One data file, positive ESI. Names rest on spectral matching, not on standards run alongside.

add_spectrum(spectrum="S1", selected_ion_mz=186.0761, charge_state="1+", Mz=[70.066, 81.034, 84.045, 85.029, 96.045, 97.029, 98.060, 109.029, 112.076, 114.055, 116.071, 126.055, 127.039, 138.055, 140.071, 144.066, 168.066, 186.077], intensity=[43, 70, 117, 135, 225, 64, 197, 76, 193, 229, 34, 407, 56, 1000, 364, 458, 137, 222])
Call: The ion is C8H12NO4+. Likely class: Organooxygen compounds. Estimated probability 1.00. RT = 306 s.
Fragment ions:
- 186.077 C8H12NO4+ precursor
- 168.066 C8H10NO3+ loss of H2O
- 144.066 C6H10NO3+ loss of C2H2O
- 140.071 C7H10NO2+ loss of CH2O2
- 138.055 C7H8NO2+ loss of CH4O2
- 127.039 C6H7O3+ loss of C2H5NO
- 126.055 C6H8NO2+ loss of C2H4O2
- 114.055 C5H8NO2+ loss of C3H4O2
- 112.076 C6H10NO+ loss of C2H2O3
- 109.029 C6H5O2+ loss of C2H7NO2
- 98.060 C5H8NO+ loss of C3H4O3
- 97.029 C5H5O2+ loss of C3H7NO2
- 96.045 C5H6NO+ loss of C3H6O3
- 85.029 C4H5O2+ loss of C4H7NO2
- 84.045 C4H6NO+ loss of C4H6O3
- 81.034 C5H5O+ loss of C3H7NO3
- 70.066 C4H8N+ loss of C4H4O4

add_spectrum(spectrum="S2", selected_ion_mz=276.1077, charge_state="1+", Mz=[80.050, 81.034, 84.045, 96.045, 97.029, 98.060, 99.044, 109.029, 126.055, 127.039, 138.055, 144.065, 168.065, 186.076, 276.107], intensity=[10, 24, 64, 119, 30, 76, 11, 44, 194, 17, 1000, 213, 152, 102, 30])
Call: The ion is C11H18NO7+. Likely class: Organooxygen compounds. Estimated probability 1.00. RT = 337 s.
Fragment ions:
- 276.107 C11H18NO7+ precursor
- 186.076 C8H12NO4+ loss of C3H6O3
- 168.065 C8H10NO3+ loss of C3H8O4
- 144.065 C6H10NO3+ loss of C5H8O4
- 138.055 C7H8NO2+ loss of C4H10O5
- 126.055 C6H8NO2+ loss of C5H10O5
- 109.029 C6H5O2+ loss of C5H13NO5
- 98.060 C5H8NO+ loss of C6H10O6
- 96.045 C5H6NO+ loss of C6H12O6
- 84.045 C4H6NO+ loss of C7H12O6

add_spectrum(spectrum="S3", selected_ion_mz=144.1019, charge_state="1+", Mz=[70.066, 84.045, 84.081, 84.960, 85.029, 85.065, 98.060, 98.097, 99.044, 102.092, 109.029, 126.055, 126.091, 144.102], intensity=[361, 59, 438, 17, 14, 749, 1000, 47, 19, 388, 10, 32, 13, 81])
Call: The ion is C7H14NO2+. Estimated probability 1.00. RT = 315 s.
Fragment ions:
- 144.102 C7H14NO2+ precursor
- 102.092 C5H12NO+ loss of C2H2O
- 98.097 C6H12N+ loss of CH2O2
- 98.060 C5H8NO+ loss of C2H6O
- 85.065 C5H9O+ loss of C2H5NO
- 84.081 C5H10N+ loss of C2H4O2
- 84.045 C4H6NO+ loss of C3H8O
- 70.066 C4H8N+ loss of C3H6O2

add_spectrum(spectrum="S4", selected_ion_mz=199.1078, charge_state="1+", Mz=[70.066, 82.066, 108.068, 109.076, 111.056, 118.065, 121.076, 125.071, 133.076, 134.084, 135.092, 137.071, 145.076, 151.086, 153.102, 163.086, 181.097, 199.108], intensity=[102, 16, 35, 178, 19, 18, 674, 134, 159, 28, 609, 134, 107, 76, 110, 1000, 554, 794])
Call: Likely formula C9H14N2O3 ([M+H]+, ion C9H15N2O3+). Likely class: Diazines. Estimated probability 0.99. RT = 301 s.
Structure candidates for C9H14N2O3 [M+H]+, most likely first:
- 2-Methyl-3-(2',3',4'-trihydroxybutyl)pyrazine, Cc1nccnc1CC(O)C(O)CO, p=0.26
- 4-(6-methylpyrazin-2-yl)butane-1,2,3-triol, Cc1cncc(CC(O)C(O)CO)n1, p=0.22
- something else, p=0.52
Fragment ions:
- 199.108 C9H15N2O3+ precursor
- 181.097 C9H13N2O2+ loss of H2O
- 163.086 C9H11N2O+ loss of 2 H2O
- 153.102 C8H13N2O+ loss of CH2O2
- 151.086 C8H11N2O+ loss of CH4O2
- 145.076 C9H9N2+ loss of 3 H2O
- 137.071 C7H9N2O+ loss of C2H6O2
- 135.092 C8H11N2+ loss of CH2O2 + H2O
- 133.076 C8H9N2+ loss of CH6O3
- 125.071 C6H9N2O+ loss of C3H6O2
- 121.076 C7H9N2+ loss of C2H6O3
- 109.076 C6H9N2+ loss of C3H6O3
- 70.066 C4H8N+ loss of C5H7NO3

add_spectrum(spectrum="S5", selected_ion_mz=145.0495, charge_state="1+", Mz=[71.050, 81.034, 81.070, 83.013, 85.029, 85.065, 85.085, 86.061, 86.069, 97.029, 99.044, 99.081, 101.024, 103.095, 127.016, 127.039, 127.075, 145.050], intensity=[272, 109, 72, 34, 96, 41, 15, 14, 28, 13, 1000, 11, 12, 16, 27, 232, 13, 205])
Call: The ion is C6H9O4+. Estimated probability 1.00. RT = 309 s.
Fragment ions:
- 145.050 C6H9O4+ precursor
- 127.039 C6H7O3+ loss of H2O
- 99.044 C5H7O2+ loss of CH2O2
- 85.029 C4H5O2+ loss of C2H4O2
- 81.034 C5H5O+ loss of CH2O2 + H2O
- 71.050 C4H7O+ loss of C2H2O3

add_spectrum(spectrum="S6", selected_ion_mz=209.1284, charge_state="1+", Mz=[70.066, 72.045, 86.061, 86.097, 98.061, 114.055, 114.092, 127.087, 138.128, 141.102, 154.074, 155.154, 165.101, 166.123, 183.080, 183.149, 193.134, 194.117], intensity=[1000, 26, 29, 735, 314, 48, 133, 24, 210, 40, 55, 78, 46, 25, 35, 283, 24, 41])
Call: The ion is C11H17N2O2+. Likely class: Carboxylic acids and derivatives. Estimated probability 0.99. RT = 310 s.
Fragment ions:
- 138.128 C9H16N+ loss of C2HNO2
- 114.092 C6H12NO+ loss of C5H5NO
- 114.055 C5H8NO2+ loss of C6H9N
- 98.061 C5H8NO+ loss of C6H9NO
- 86.097 C5H12N+ loss of C6H5NO2
- 70.066 C4H8N+ loss of C7H9NO2

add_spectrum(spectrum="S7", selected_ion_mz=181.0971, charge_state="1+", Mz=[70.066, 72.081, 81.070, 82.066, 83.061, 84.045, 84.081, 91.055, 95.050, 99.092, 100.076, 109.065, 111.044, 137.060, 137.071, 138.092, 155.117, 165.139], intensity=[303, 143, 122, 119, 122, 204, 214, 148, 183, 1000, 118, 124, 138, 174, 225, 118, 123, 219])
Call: The ion is C9H13N2O2+. May be an in-source fragment. Estimated probability 0.99. RT = 333 s.
Fragment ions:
- 138.092 C8H12NO+ loss of HNCO
- 137.071 C7H9N2O+ loss of C2H4O
- 137.060 C8H9O2+ loss of CH4N2
- 111.044 C6H7O2+ loss of C3H6N2
- 109.065 C7H9O+ loss of C2H4N2O
- 100.076 C5H10NO+ loss of C4H3NO
- 99.092 C5H11N2+ loss of C4H2O2
- 95.050 C6H7O+ loss of C3H6N2O
- 91.055 C7H7+ loss of C2H6N2O2
- 84.081 C5H10N+ loss of C4H3NO2
- 84.045 C4H6NO+ loss of C5H7NO
- 83.061 C4H7N2+ loss of C5H6O2
- 82.066 C5H8N+ loss of C4H5NO2
- 81.070 C6H9+ loss of C3H4N2O2
- 72.081 C4H10N+ loss of C5H3NO2
- 70.066 C4H8N+ loss of C5H5NO2

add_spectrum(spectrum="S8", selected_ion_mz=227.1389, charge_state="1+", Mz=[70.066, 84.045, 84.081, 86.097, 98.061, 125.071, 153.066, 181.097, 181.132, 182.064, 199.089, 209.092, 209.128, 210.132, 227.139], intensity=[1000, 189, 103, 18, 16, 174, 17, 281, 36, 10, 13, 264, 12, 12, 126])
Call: Likely formula C11H18N2O3 ([M+H]+, ion C11H19N2O3+). Likely class: Carboxylic acids and derivatives. Estimated probability 0.91. RT = 346 s.
Fragment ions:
- 227.139 C11H19N2O3+ precursor
- 181.097 C9H13N2O2+ loss of C2H6O
- 125.071 C6H9N2O+ loss of C5H10O2
- 84.081 C5H10N+ loss of C6H9NO3
- 84.045 C4H6NO+ loss of C7H13NO2
- 70.066 C4H8N+ loss of C7H11NO3

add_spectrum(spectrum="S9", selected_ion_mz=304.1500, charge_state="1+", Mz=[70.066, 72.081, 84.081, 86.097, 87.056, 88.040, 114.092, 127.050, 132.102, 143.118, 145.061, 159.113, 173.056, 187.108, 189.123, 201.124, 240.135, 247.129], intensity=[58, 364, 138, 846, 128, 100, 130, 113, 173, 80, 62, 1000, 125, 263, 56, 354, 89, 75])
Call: Likely formula C12H21N3O6 ([M+H]+, ion C12H22N3O6+). Estimated probability 0.93. RT = 329 s.
Structure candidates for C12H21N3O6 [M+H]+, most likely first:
- Asp-Gly-Ile, CCC(C)C(NC(=O)CNC(=O)C(N)CC(=O)O)C(=O)O, p=0.09
- Asp-Gly-Leu, CC(C)CC(NC(=O)CNC(=O)C(N)CC(=O)O)C(=O)O, p=0.05
- Gly-Asp-Ile, CCC(C)C(NC(=O)C(CC(=O)O)NC(=O)CN)C(=O)O, p=0.03
- something else, p=0.83
Fragment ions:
- 247.129 C10H19N2O5+ loss of C2H3NO
- 240.135 C11H18N3O3+ loss of CH2O2 + H2O
- 201.124 C9H17N2O3+ loss of C3H5NO3
- 189.123 C8H17N2O3+ loss of C4H5NO3
- 187.108 C8H15N2O3+ loss of C4H7NO3
- 173.056 C6H9N2O4+ loss of C6H13NO2
- 159.113 C7H15N2O2+ loss of C5H7NO4
- 145.061 C5H9N2O3+ loss of C7H13NO3
- 143.118 C7H15N2O+ loss of C5H7NO5
- 132.102 C6H14NO2+ loss of C6H8N2O4
- 127.050 C5H7N2O2+ loss of C7H15NO4
- 114.092 C6H12NO+ loss of C6H10N2O5
- 88.040 C3H6NO2+
- 87.056 C3H7N2O+
- 86.097 C5H12N+
- 84.081 C5H10N+
- 72.081 C4H10N+
- 70.066 C4H8N+

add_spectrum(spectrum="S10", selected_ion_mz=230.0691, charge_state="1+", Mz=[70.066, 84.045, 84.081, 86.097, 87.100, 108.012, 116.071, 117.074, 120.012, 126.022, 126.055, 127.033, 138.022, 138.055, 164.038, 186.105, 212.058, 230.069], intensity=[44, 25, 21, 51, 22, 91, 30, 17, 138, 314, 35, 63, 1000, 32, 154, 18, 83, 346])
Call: Level 2: TES | C6H15NO6S | [M+H]+ | O=S(=O)(O)CCNC(CO)(CO)CO. Belongs to Organic acids and derivatives / Organic sulfonic acids and derivatives. RT = 341 s.
Fragment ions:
- 230.069 C6H16NO6S+ precursor
- 212.058 C6H14NO5S+ loss of H2O
- 164.038 C5H10NO3S+ loss of CH6O3
- 138.022 C3H8NO3S+ loss of C3H8O3
- 126.022 C2H8NO3S+ loss of C4H8O3
- 120.012 C3H6NO2S+ loss of C3H10O4
- 108.012 C2H6NO2S+ loss of C4H10O4

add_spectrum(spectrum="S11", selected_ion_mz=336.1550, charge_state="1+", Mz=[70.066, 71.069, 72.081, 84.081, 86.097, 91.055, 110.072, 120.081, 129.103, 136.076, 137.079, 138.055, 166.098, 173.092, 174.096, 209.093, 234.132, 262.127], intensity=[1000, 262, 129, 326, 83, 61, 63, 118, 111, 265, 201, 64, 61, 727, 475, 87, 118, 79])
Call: Likely formula C16H21N3O5 ([M+H]+, ion C16H22N3O5+). Estimated probability 0.96. RT = 337 s.
Structure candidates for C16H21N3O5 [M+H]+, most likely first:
- Tyr-Pro-Gly, NC(Cc1ccc(O)cc1)C(=O)N1CCCC1C(=O)NCC(=O)O, p=0.52
- something else, p=0.48
Fragment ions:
- 209.093 C10H13N2O3+ loss of C6H9NO2
- 173.092 C7H13N2O3+ loss of C9H9NO2
- 166.098 C8H12N3O+ loss of C8H10O4
- 138.055 C7H8NO2+ loss of C9H14N2O3
- 136.076 C8H10NO+
- 129.103 C6H13N2O+
- 120.081 C8H10N+
- 110.072 C5H8N3+
- 91.055 C7H7+
- 86.097 C5H12N+
- 84.081 C5H10N+
- 72.081 C4H10N+
- 70.066 C4H8N+

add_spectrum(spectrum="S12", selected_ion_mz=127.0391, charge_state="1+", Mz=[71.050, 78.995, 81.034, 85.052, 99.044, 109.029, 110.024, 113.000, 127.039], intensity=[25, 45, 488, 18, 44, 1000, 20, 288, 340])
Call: The ion is C6H7O3+. Estimated probability 1.00. RT = 344 s.
Fragment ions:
- 127.039 C6H7O3+ precursor
- 109.029 C6H5O2+ loss of H2O
- 99.044 C5H7O2+ loss of CO
- 81.034 C5H5O+ loss of CH2O2

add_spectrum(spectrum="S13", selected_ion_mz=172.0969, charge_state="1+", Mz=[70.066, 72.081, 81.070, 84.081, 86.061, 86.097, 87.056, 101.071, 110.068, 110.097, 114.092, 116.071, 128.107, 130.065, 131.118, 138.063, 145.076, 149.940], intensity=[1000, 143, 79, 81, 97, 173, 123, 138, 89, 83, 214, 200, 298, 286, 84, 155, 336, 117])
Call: Likely formula C8H13NO3 ([M+H]+, ion C8H14NO3+). Estimated probability 0.97. RT = 349 s.
Fragment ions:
- 128.107 C7H14NO+ loss of CO2
- 116.071 C5H10NO2+ loss of C3H4O
- 114.092 C6H12NO+ loss of C2H2O2
- 110.097 C7H12N+ loss of CH2O3
- 86.097 C5H12N+ loss of C3H2O3
- 86.061 C4H8NO+ loss of C4H6O2
- 84.081 C5H10N+ loss of C3H4O3
- 81.070 C6H9+ loss of C2H5NO3
- 72.081 C4H10N+ loss of C4H4O3
- 70.066 C4H8N+ loss of C4H6O3

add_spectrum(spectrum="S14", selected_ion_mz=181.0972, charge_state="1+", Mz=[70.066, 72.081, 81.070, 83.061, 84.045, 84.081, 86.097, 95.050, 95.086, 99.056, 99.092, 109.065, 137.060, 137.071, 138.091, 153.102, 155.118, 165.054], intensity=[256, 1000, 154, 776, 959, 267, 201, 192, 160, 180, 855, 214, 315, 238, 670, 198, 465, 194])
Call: The ion is C9H13N2O2+. Estimated probability 0.99. RT = 349 s.
Fragment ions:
- 153.102 C8H13N2O+ loss of CO
- 138.091 C8H12NO+ loss of HNCO
- 137.071 C7H9N2O+ loss of C2H4O
- 137.060 C8H9O2+ loss of CH4N2
- 109.065 C7H9O+ loss of C2H4N2O
- 99.092 C5H11N2+ loss of C4H2O2
- 99.056 C4H7N2O+ loss of C5H6O
- 95.086 C7H11+ loss of C2H2N2O2
- 95.050 C6H7O+ loss of C3H6N2O
- 84.081 C5H10N+ loss of C4H3NO2
- 84.045 C4H6NO+ loss of C5H7NO
- 83.061 C4H7N2+ loss of C5H6O2
- 81.070 C6H9+ loss of C3H4N2O2
- 72.081 C4H10N+ loss of C5H3NO2
- 70.066 C4H8N+ loss of C5H5NO2

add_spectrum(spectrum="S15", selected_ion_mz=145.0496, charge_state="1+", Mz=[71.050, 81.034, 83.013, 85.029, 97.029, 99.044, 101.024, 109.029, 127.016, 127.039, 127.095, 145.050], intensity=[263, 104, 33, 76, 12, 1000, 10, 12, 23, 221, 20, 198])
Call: The ion is C6H9O4+. Estimated probability 1.00. RT = 333 s.
Fragment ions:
- 145.050 C6H9O4+ precursor
- 127.039 C6H7O3+ loss of H2O
- 99.044 C5H7O2+ loss of CH2O2
- 85.029 C4H5O2+ loss of C2H4O2
- 81.034 C5H5O+ loss of CH2O2 + H2O
- 71.050 C4H7O+ loss of C2H2O3

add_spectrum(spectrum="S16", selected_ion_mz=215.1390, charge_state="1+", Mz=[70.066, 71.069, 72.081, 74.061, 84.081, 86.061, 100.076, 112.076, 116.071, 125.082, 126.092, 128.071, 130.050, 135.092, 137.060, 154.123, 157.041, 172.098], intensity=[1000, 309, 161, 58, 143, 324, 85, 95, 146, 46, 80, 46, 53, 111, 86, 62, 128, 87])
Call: Likely formula C10H18N2O3 ([M+H]+, ion C10H19N2O3+). Likely class: Carboxylic acids and derivatives. Estimated probability 0.99. RT = 348 s.
Structure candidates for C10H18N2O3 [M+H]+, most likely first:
- H-Pro-Val-OH, CC(C)C(NC(=O)C1CCCN1)C(=O)O, p=0.20
- something else, p=0.80
Fragment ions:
- 172.098 C8H14NO3+ loss of C2H5N
- 154.123 C9H16NO+ loss of CH3NO2
- 137.060 C8H9O2+ loss of C2H10N2O
- 135.092 C8H11N2+ loss of C2H8O3
- 130.050 C5H8NO3+ loss of C5H11N
- 128.071 C6H10NO2+ loss of C4H9NO
- 126.092 C7H12NO+ loss of C3H7NO2
- 116.071 C5H10NO2+ loss of C5H9NO
- 112.076 C6H10NO+ loss of C4H9NO2
- 100.076 C5H10NO+ loss of C5H9NO2
- 86.061 C4H8NO+ loss of C6H11NO2
- 84.081 C5H10N+ loss of C5H9NO3
- 74.061 C3H8NO+ loss of C7H11NO2
- 72.081 C4H10N+ loss of C6H9NO3
- 70.066 C4H8N+ loss of C6H11NO3

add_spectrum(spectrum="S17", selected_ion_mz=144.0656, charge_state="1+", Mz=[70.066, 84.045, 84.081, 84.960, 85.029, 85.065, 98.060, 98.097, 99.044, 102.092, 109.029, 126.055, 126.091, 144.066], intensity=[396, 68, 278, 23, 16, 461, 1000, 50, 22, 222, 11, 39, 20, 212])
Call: The ion is C6H10NO3+. Estimated probability 0.99. RT = 321 s.
Structure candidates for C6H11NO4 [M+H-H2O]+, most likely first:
- Aminoadipate, NC(CCCC(=O)O)C(=O)O, p=0.08
- 2-Amino-3-methylpentanedioic acid, CC(CC(=O)O)C(N)C(=O)O, p=0.05
- something else, p=0.87
Fragment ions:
- 144.066 C6H10NO3+ precursor
- 98.060 C5H8NO+ loss of CH2O2
- 85.065 C5H9O+ loss of CHNO2
- 84.045 C4H6NO+ loss of C2H4O2
- 70.066 C4H8N+ loss of C2H2O3

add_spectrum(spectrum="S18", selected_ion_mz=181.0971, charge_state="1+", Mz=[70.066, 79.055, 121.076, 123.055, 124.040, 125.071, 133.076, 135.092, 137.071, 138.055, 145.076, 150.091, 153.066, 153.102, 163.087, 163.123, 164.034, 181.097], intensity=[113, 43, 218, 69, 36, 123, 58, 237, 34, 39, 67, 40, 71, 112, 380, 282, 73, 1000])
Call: The ion is C9H13N2O2+. Estimated probability 0.99. RT = 313 s.
Fragment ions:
- 181.097 C9H13N2O2+ precursor
- 163.087 C9H11N2O+ loss of H2O
- 153.102 C8H13N2O+ loss of CO
- 153.066 C7H9N2O2+ loss of C2H4
- 145.076 C9H9N2+ loss of 2 H2O
- 138.055 C7H8NO2+ loss of C2H5N
- 137.071 C7H9N2O+ loss of C2H4O
- 135.092 C8H11N2+ loss of CH2O2
- 133.076 C8H9N2+ loss of CH4O2
- 125.071 C6H9N2O+ loss of C3H4O
- 124.040 C6H6NO2+ loss of C3H7N
- 123.055 C6H7N2O+ loss of C3H6O
- 121.076 C7H9N2+ loss of C2H4O2
- 79.055 C6H7+ loss of C3H6N2O2
- 70.066 C4H8N+ loss of C5H5NO2

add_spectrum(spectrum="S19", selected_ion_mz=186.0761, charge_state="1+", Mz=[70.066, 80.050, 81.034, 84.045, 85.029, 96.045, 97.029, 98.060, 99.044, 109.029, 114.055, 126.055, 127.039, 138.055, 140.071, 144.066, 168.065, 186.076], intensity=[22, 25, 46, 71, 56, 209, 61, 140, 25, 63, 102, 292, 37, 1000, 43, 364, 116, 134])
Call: The ion is C8H12NO4+. Likely class: Organooxygen compounds. Estimated probability 1.00. RT = 330 s.
Fragment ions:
- 186.076 C8H12NO4+ precursor
- 168.065 C8H10NO3+ loss of H2O
- 144.066 C6H10NO3+ loss of C2H2O
- 140.071 C7H10NO2+ loss of CH2O2
- 138.055 C7H8NO2+ loss of CH4O2
- 126.055 C6H8NO2+ loss of C2H4O2
- 114.055 C5H8NO2+ loss of C3H4O2
- 109.029 C6H5O2+ loss of C2H7NO2
- 98.060 C5H8NO+ loss of C3H4O3
- 97.029 C5H5O2+ loss of C3H7NO2
- 96.045 C5H6NO+ loss of C3H6O3
- 85.029 C4H5O2+ loss of C4H7NO2
- 84.045 C4H6NO+ loss of C4H6O3
- 81.034 C5H5O+ loss of C3H7NO3

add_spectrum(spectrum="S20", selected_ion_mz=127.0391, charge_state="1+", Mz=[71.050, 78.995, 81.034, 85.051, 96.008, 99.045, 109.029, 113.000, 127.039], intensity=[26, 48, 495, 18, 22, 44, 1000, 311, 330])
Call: The ion is C6H7O3+. Estimated probability 1.00. RT = 321 s.
Fragment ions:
- 127.039 C6H7O3+ precursor
- 109.029 C6H5O2+ loss of H2O
- 99.045 C5H7O2+ loss of CO
- 81.034 C5H5O+ loss of CH2O2

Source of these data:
Sample origin: Streptomyces cattleya
Instrument: Q Exactive
Sample: medium: R5A; genotype: wild type; extract: methanol
Project: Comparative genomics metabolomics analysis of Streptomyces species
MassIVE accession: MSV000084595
